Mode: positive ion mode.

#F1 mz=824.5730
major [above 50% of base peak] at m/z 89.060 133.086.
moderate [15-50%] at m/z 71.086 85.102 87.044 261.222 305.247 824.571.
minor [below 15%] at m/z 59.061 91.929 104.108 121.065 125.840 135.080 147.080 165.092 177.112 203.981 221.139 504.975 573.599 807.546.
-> Ion C42H82NO14+, likely [M+NH4]+ of C42H78O14; structure open. Elutes at 3.3 min.
Ranked candidates for C42H78O14 [M+NH4]+: CCCCCCCCCCc1ccc(OCCOCCOCCOCCOCCOCCOCCOCCOCCOCCOCCOCCOCCO)cc1 (in silico) (13%); something else (87%)
Assigned peaks: 71.086: C5H11+; 85.102: C6H13+; 87.044: C4H7O2+; 89.060: C4H9O2+; 121.065: C8H9O+; 133.086: C6H13O3+; 135.080: C9H11O+; 147.080: C10H11O+; 165.092: C10H13O2+; 177.112: C8H17O4+; 221.139: C10H21O5+; 261.222: C18H29O+; 305.247: C20H33O2+; 807.546: C42H79O14+ (NH3 lost); 824.571: C42H82NO14+ (precursor)

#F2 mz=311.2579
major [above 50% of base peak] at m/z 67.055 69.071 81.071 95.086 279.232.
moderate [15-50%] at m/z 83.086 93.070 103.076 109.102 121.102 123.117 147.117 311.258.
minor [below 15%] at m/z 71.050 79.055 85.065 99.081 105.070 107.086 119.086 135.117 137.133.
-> Composition C19H35O3+; not identified further. Elutes at 3.6 min.
Assigned peaks: 67.055: C5H7+; 69.071: C5H9+; 71.050: C4H7O+; 79.055: C6H7+; 81.071: C6H9+; 83.086: C6H11+; 85.065: C5H9O+; 93.070: C7H9+; 95.086: C7H11+; 99.081: C6H11O+; 103.076: C5H11O2+; 105.070: C8H9+; 107.086: C8H11+; 109.102: C8H13+; 119.086: C9H11+ (C10H24O3 lost); 121.102: C9H13+ (C10H22O3 lost); 123.117: C9H15+ (C10H20O3 lost); 135.117: C10H15+ (C9H20O3 lost); 137.133: C10H17+ (C9H18O3 lost); 147.117: C11H15+ (C8H20O3 lost); 279.232: C18H31O2+ (CH4O lost); 311.258: C19H35O3+ (precursor)

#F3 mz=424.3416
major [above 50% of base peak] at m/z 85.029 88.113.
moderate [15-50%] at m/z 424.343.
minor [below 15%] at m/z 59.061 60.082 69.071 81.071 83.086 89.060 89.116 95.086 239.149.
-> Composition C25H46NO4+; not identified further. Elutes at 3.3 min.
Assigned peaks: 60.082: C3H10N+; 69.071: C5H9+; 85.029: C4H5O2+; 88.113: C5H14N+; 424.343: C25H46NO4+ (precursor)

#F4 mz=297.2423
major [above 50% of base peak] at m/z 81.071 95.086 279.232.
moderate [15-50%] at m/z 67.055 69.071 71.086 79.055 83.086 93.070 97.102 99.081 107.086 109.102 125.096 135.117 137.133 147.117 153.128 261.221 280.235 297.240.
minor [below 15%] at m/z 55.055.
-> Composition C18H33O3+; not identified further. Elutes at 3.5 min.
Assigned peaks: 55.055: C4H7+; 67.055: C5H7+; 69.071: C5H9+; 71.086: C5H11+; 79.055: C6H7+; 81.071: C6H9+; 83.086: C6H11+; 93.070: C7H9+; 95.086: C7H11+; 97.102: C7H13+; 99.081: C6H11O+ (C12H22O2 lost); 107.086: C8H11+ (C10H22O3 lost); 109.102: C8H13+ (C10H20O3 lost); 125.096: C8H13O+ (C10H20O2 lost); 135.117: C10H15+ (C8H18O3 lost); 137.133: C10H17+ (C8H16O3 lost); 147.117: C11H15+ (C7H18O3 lost); 153.128: C10H17O+ (C8H16O2 lost); 261.221: C18H29O+ (2 H2O lost); 279.232: C18H31O2+ (H2O lost)

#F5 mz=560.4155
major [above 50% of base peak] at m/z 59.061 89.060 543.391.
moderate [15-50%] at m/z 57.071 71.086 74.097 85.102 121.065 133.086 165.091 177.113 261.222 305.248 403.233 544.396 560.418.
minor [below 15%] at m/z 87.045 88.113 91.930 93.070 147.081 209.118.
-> Composition C30H58NO8+; not identified further. Elutes at 3.7 min.
Assigned peaks: 57.071: C4H9+; 71.086: C5H11+; 85.102: C6H13+; 87.045: C4H7O2+; 93.070: C7H9+; 121.065: C8H9O+; 147.081: C10H11O+; 165.091: C10H13O2+; 209.118: C12H17O3+; 261.222: C18H29O+; 305.248: C20H33O2+; 403.233: C20H35O8+ (C10H23N lost); 543.391: C30H55O8+ (NH3 lost); 560.418: C30H58NO8+ (precursor)

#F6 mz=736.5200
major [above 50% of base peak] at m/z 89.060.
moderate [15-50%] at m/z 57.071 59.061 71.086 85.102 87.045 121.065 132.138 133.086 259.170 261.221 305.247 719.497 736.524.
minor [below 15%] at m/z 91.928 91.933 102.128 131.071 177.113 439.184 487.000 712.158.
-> Ion C38H74NO12+, likely [M+NH4]+ of C38H70O12; structure open. Class: Phenol ethers. Elutes at 3.5 min.
Ranked candidates for C38H70O12 [M+NH4]+: CCCCCCCCCCc1ccc(OCCOCCOCCOCCOCCOCCOCCOCCOCCOCCOCCO)cc1 (in silico) (16%); something else (84%)
Assigned peaks: 57.071: C4H9+; 71.086: C5H11+; 85.102: C6H13+; 87.045: C4H7O2+; 89.060: C4H9O2+; 121.065: C8H9O+; 131.071: C6H11O3+; 133.086: C6H13O3+; 177.113: C8H17O4+; 259.170: C17H23O2+; 261.221: C18H29O+; 305.247: C20H33O2+; 439.184: C18H31O12+; 719.497: C38H71O12+ (NH3 lost); 736.524: C38H74NO12+ (precursor)

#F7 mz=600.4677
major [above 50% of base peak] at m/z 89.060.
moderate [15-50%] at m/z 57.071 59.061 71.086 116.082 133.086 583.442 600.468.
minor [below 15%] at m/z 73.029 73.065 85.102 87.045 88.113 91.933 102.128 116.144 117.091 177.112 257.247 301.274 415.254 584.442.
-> Composition C30H66NO10+; not identified further. Elutes at 3.7 min.
Assigned peaks: 57.071: C4H9+; 71.086: C5H11+; 73.065: C4H9O+; 85.102: C6H13+; 87.045: C4H7O2+; 89.060: C4H9O2+; 117.091: C6H13O2+; 133.086: C6H13O3+; 177.112: C8H17O4+; 257.247: C16H33O2+; 301.274: C18H37O3+; 415.254: C18H39O10+ (C12H27N lost); 583.442: C30H63O10+ (NH3 lost); 600.468: C30H66NO10+ (precursor)

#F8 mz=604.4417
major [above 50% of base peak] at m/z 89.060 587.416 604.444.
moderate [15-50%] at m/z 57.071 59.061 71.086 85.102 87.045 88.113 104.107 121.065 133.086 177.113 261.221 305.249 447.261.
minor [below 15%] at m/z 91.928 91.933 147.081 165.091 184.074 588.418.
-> Composition C32H62NO9+; not identified further. Elutes at 3.5 min.
Assigned peaks: 57.071: C4H9+; 71.086: C5H11+; 85.102: C6H13+; 87.045: C4H7O2+; 121.065: C8H9O+; 147.081: C10H11O+; 165.091: C10H13O2+; 261.221: C18H29O+; 305.249: C20H33O2+; 447.261: C22H39O9+ (C10H23N lost); 587.416: C32H59O9+ (NH3 lost); 604.444: C32H62NO9+ (precursor)

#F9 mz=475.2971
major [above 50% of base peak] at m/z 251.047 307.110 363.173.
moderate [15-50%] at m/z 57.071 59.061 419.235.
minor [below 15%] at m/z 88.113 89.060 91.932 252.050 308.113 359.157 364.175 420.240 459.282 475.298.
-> Ion C28H44O4P+, likely [M+H]+ of C28H43O4P; structure open. Elutes at 3.5 min.
Ranked candidates for C28H43O4P [M+H]+: bis(2,4-ditert-butylphenyl) hydrogen phosphate, CC(C)(C)c1ccc(OP(=O)(O)Oc2ccc(C(C)(C)C)cc2C(C)(C)C)c(C(C)(C)C)c1 (49%); bis(3,5-ditert-butylphenyl) hydrogen phosphate, CC(C)(C)c1cc(OP(=O)(O)Oc2cc(C(C)(C)C)cc(C(C)(C)C)c2)cc(C(C)(C)C)c1 (4%); CC(C)(C)CC(C)(C)c1ccc(OP(=O)(O)Oc2ccc(C(C)(C)CC(C)(C)C)cc2)cc1 (4%); bis(2,6-ditert-butylphenyl) hydrogen phosphate, CC(C)(C)c1cccc(C(C)(C)C)c1OP(=O)(O)Oc1c(C(C)(C)C)cccc1C(C)(C)C (3%); something else (40%)
Assigned peaks: 57.071: C4H9+; 251.047: C12H12O4P+; 307.110: C16H20O4P+ (C12H24 lost); 363.173: C20H28O4P+ (C8H16 lost); 419.235: C24H36O4P+ (C4H8 lost); 475.298: C28H44O4P+ (precursor)

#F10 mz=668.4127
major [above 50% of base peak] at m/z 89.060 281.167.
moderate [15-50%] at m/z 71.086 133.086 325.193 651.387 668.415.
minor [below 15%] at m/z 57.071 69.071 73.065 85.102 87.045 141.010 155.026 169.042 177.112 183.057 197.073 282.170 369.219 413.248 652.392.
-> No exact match. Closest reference: Nonoxynol-9, CCCCCCCCCc1ccc(OCCOCCOCCOCCOCCOCCOCCOCCOCCO)cc1 ([M+NH4]+ 634.4525), shifted by +33.9610 (+Cl -H). Ion C33H63ClNO10+, neutral C33H59ClO10. The scaffold is a hypothesis. Elutes at 3.5 min.
Assigned peaks: 57.071: C4H9+; 71.086: C5H11+; 85.102: C6H13+; 87.045: C4H7O2+; 89.060: C4H9O2+; 133.086: C6H13O3+; 155.026: C8H8ClO+; 169.042: C9H10ClO+; 177.112: C8H17O4+; 183.057: C10H12ClO+; 197.073: C11H14ClO+; 281.167: C17H26ClO+; 325.193: C19H30ClO2+; 651.387: C33H60ClO10+ (NH3 lost); 668.415: C33H63ClNO10+ (precursor)

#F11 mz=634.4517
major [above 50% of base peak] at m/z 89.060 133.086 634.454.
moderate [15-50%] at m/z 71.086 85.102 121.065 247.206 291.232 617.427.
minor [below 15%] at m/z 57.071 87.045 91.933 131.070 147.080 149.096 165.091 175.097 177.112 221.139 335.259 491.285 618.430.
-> Neutral formula C33H60O10 ([M+NH4]+); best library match Nonoxynol-9, SMILES CCCCCCCCCc1ccc(OCCOCCOCCOCCOCCOCCOCCOCCOCCO)cc1. No standard was run, so an isomer is possible. Elutes at 3.2 min.
Assigned peaks: 57.071: C4H9+ from *CCCC; 71.086: C5H11+ from *CCCCC; 85.102: C6H13+ from *CCCCCC; 87.045: C4H7O2+; 89.060: C4H9O2+ from *CCOCCO; 121.065: C8H9O+; 131.070: C6H11O3+; 133.086: C6H13O3+ from *CCOCCOCCO; 147.080: C10H11O+; 149.096: C10H13O+; 165.091: C10H13O2+; 175.097: C8H15O4+; 177.112: C8H17O4+ from *CCOCCOCCOCCO; 221.139: C10H21O5+ from *CCOCCOCCOCCOCCO; 247.206: C17H27O+ from *CCOc1ccc(CCCCCCCCC)cc1; 291.232: C19H31O2+ from *CCOCCOc1ccc(CCCCCCCCC)cc1; 335.259: C21H35O3+ from *CCOCCOCCOc1ccc(CCCCCCCCC)cc1; 491.285: C24H43O10+ from *c1ccc(OCCOCCOCCOCCOCCOCCOCCOCCOCCO)cc1; 617.427: C33H61O10+ (NH3 lost); 634.454: C33H64NO10+ (precursor)

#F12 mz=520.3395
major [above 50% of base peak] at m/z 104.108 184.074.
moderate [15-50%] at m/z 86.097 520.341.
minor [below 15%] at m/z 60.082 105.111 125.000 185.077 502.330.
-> Fragments are those of a lysophosphatidylcholine. Mass fits LPC 18:2, C26H50NO7P, as [M+H]+. The chain is known only by its carbons and double bonds. Elutes at 3.2 min.
Assigned peaks: 60.082: C3H10N+; 86.097: C5H12N+; 104.108: C5H14NO+; 125.000: C2H6O4P+; 502.330: C26H49NO6P+ (H2O lost); 520.341: C26H51NO7P+ (precursor)

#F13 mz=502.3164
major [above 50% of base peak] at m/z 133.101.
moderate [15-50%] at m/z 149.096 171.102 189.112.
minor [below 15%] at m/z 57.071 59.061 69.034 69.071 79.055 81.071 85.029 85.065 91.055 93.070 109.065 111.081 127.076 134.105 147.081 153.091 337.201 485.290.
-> C29H40O6, [M+NH4]+: OC(CO)C1OC(c2ccc(CCC)cc2)OC2C(CCC)OC(c3ccc(CCC)cc3)OC12 or an isomer (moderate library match). Elutes at 3.7 min.
Assigned peaks: 79.055: C6H7+; 85.065: C5H9O+; 91.055: C7H7+; 109.065: C7H9O+; 133.101: C10H13+; 147.081: C10H11O+; 149.096: C10H13O+; 153.091: C9H13O2+; 171.102: C9H15O3+; 189.112: C9H17O4+; 485.290: C29H41O6+ (NH3 lost)

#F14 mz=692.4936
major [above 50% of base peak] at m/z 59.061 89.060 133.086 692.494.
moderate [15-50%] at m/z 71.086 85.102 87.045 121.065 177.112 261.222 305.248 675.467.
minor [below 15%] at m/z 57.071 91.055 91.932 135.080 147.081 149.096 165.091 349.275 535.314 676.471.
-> Ion C36H70NO11+, likely [M+NH4]+ of C36H66O11; structure open. Elutes at 3.4 min.
Ranked candidates for C36H66O11 [M+NH4]+: CCCCCCCCCCc1ccc(OCCOCCOCCOCCOCCOCCOCCOCCOCCOCCO)cc1 (in silico) (11%); CCCCCCCCCCc1ccccc1OCCOCCOCCOCCOCCOCCOCCOCCOCCOCCO (7%); something else (82%)
Assigned peaks: 57.071: C4H9+; 71.086: C5H11+; 85.102: C6H13+; 87.045: C4H7O2+; 89.060: C4H9O2+; 121.065: C8H9O+; 133.086: C6H13O3+; 135.080: C9H11O+; 147.081: C10H11O+; 165.091: C10H13O2+; 177.112: C8H17O4+; 261.222: C18H29O+; 305.248: C20H33O2+; 349.275: C22H37O3+; 675.467: C36H67O11+ (NH3 lost); 692.494: C36H70NO11+ (precursor)

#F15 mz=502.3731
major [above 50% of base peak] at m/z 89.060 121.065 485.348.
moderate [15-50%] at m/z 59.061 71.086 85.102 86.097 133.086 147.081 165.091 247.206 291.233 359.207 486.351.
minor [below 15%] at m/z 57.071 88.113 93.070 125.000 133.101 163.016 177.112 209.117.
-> Composition C27H52NO7+; not identified further. Class: Benzene and substituted derivatives. Elutes at 3.6 min.
Assigned peaks: 57.071: C4H9+; 71.086: C5H11+; 85.102: C6H13+; 93.070: C7H9+; 121.065: C8H9O+; 133.101: C10H13+; 147.081: C10H11O+; 165.091: C10H13O2+; 209.117: C12H17O3+; 247.206: C17H27O+; 359.207: C18H31O7+ (C9H21N lost); 485.348: C27H49O7+ (NH3 lost)

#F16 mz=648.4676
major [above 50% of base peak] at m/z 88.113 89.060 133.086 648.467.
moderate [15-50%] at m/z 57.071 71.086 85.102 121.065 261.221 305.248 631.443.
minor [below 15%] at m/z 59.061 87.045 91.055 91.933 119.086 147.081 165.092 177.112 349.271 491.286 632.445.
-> Composition C34H66NO10+; not identified further. Elutes at 3.5 min.
Assigned peaks: 57.071: C4H9+; 71.086: C5H11+; 85.102: C6H13+; 87.045: C4H7O2+; 91.055: C7H7+; 119.086: C9H11+; 121.065: C8H9O+; 147.081: C10H11O+; 165.092: C10H13O2+; 261.221: C18H29O+; 305.248: C20H33O2+; 491.286: C24H43O10+ (C10H23N lost); 631.443: C34H63O10+ (NH3 lost); 648.467: C34H66NO10+ (precursor)

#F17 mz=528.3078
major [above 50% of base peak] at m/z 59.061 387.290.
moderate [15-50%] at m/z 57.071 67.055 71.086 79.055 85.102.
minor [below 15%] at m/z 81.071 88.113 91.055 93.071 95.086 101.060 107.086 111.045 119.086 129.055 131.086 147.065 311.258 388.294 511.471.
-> lysophosphatidylethanolamine; LPE 22:5; C27H46NO7P; [M+H]+. Elutes at 3.2 min.
Assigned peaks: 57.071: C4H9+; 67.055: C5H7+; 71.086: C5H11+; 79.055: C6H7+; 81.071: C6H9+; 85.102: C6H13+; 88.113: C5H14N+; 91.055: C7H7+; 93.071: C7H9+; 95.086: C7H11+; 101.060: C5H9O2+; 107.086: C8H11+; 111.045: C6H7O2+; 119.086: C9H11+; 129.055: C6H9O3+; 131.086: C10H11+; 147.065: C6H11O4+; 311.258: C19H35O3+; 387.290: C25H39O3+ (C2H8NO4P lost)

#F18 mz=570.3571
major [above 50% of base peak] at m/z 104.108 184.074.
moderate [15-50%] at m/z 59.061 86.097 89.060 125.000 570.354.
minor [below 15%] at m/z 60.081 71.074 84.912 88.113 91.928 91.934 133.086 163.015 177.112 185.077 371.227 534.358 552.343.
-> Fragments are those of a lysophosphatidylcholine. Mass fits LPC 22:5, C30H52NO7P, as [M+H]+. Double-bond position and branching are not determined. Elutes at 3.5 min.
Assigned peaks: 60.081: C3H10N+; 86.097: C5H12N+; 88.113: C5H14N+; 104.108: C5H14NO+; 125.000: C2H6O4P+; 570.354: C30H53NO7P+ (precursor)

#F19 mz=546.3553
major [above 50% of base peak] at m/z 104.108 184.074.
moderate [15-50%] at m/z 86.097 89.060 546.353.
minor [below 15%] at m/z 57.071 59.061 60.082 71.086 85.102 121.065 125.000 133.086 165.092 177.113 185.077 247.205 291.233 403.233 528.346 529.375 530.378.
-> LPC 20:3, C28H52NO7P, [M+H]+; lysophosphatidylcholine by its class-specific fragments. Double-bond position and branching are not determined. Elutes at 3.5 min.
Assigned peaks: 60.082: C3H10N+; 71.086: C5H11+; 86.097: C5H12N+; 104.108: C5H14NO+; 121.065: C8H9O+; 125.000: C2H6O4P+; 291.233: C19H31O2+; 528.346: C28H51NO6P+ (H2O lost); 546.353: C28H53NO7P+ (precursor)

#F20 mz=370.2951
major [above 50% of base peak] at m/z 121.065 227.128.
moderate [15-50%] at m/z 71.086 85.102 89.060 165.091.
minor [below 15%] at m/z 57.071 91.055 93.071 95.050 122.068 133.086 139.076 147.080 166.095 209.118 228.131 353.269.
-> Ion C21H40NO4+, likely [M+NH4]+ of C21H36O4; structure open. Elutes at 3.7 min.
Ranked candidates for C21H36O4 [M+NH4]+: CCCCCCC(C)(C)c1ccc(OCCOCCOCCO)cc1 (29%); something else (71%)
Assigned peaks: 57.071: C4H9+; 71.086: C5H11+; 85.102: C6H13+; 93.071: C7H9+; 121.065: C8H9O+; 165.091: C10H13O2+; 227.128: C12H19O4+ (C9H21N lost)

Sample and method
Organism or sample type: Homo sapiens
Acquired on: Q-Exactive
Preparation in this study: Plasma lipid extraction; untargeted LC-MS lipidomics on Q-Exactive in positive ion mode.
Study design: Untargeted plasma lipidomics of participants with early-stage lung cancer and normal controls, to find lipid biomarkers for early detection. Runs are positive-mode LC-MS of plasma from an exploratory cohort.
Material: plasma
Clinical group: early-stage lung cancer
Method: positive mode LC-MS, Q-Exactive
Data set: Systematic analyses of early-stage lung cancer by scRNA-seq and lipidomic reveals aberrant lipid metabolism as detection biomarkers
